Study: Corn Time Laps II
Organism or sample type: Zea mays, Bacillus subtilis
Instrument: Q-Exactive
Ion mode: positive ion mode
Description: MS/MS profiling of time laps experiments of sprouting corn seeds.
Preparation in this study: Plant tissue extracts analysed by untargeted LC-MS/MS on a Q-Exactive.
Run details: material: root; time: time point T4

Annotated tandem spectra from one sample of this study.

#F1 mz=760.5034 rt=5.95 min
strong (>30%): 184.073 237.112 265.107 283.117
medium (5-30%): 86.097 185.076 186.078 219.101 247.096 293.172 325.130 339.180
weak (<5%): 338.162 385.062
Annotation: No annotation.

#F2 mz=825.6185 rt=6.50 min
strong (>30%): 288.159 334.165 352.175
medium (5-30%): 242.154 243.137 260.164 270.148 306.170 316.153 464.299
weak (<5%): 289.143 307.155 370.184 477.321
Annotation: Unknown.
